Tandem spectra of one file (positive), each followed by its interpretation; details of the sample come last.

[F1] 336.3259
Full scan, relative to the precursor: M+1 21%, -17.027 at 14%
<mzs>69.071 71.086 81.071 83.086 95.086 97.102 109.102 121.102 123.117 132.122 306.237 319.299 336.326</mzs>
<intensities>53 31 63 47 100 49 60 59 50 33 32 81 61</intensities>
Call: Main product ions: 319.299 C22H39O+, 95.086 C7H11+. Ion formula C22H42NO+; adduct and structure open. Confidence 0.96. Eluted at 2.1 min.

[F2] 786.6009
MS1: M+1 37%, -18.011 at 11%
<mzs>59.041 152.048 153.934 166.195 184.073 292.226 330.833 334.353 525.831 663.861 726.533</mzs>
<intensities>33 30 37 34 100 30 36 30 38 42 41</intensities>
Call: Assigned ions: 184.073 C5H15NO4P+, 152.048 C4H11NO3P+. phosphatidylcholine; PC 36:2; C44H84NO8P; [M+H]+. Only the total of carbons and double bonds is known. Eluted at 3.1 min.

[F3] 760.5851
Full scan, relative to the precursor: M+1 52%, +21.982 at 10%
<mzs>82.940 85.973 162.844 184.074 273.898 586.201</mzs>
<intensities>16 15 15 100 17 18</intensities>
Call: Lipid: PC 34:1 (C42H82NO8P, [M+H]+). Eluted at 3.1 min.

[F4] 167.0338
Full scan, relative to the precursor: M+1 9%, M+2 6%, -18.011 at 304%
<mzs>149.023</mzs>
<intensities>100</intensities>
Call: Ion formula C8H7O4+; adduct and structure open. Confidence 1.00. Eluted at 2.5 min.

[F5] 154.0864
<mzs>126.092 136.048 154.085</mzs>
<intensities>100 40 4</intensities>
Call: Ion formula C8H12NO2+; adduct and structure open. Confidence 0.99. Eluted at 0.3 min.
Ranked candidates for C8H13NO3 [M+H-H2O]+: Levetiracetam acid, CCC(C(=O)O)N1CCCC1=O, p=23% | not listed, p=77%

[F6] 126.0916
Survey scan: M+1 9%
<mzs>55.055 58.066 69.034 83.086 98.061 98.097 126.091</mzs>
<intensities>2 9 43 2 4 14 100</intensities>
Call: Assigned ions: 98.097 C6H12N+, 98.061 C5H8NO+, 69.034 C4H5O+, 58.066 C3H8N+. Ion formula C7H12NO+; adduct and structure open. Confidence 1.00. Eluted at 0.3 min.

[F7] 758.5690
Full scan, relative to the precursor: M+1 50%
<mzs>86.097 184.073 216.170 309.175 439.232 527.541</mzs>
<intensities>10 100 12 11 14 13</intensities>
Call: Fragments: 527.541 C34H71O3+, 184.073 C5H15NO4P+, 86.097 C5H12N+. PC 34:2, C42H80NO8P, [M+H]+; phosphatidylcholine by its class-specific fragments. Eluted at 3.0 min.

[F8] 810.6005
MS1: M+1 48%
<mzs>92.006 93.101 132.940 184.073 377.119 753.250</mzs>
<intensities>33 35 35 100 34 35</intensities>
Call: phosphatidylcholine; PC 38:4; C46H84NO8P; [M+H]+. Only the total of carbons and double bonds is known. Eluted at 3.1 min.

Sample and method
Sample origin: Homo sapiens
Instrument: Thermo Scientific Q Exactive Orbitrap
Run details: method: lipidomics positive mode; time: 1 month after transplantation; clinical group: secondary progressive multiple sclerosis; material: cerebrospinal fluid; treatment: intracerebroventricular transplantation of allogeneic neural stem cells; time group: FU1
Data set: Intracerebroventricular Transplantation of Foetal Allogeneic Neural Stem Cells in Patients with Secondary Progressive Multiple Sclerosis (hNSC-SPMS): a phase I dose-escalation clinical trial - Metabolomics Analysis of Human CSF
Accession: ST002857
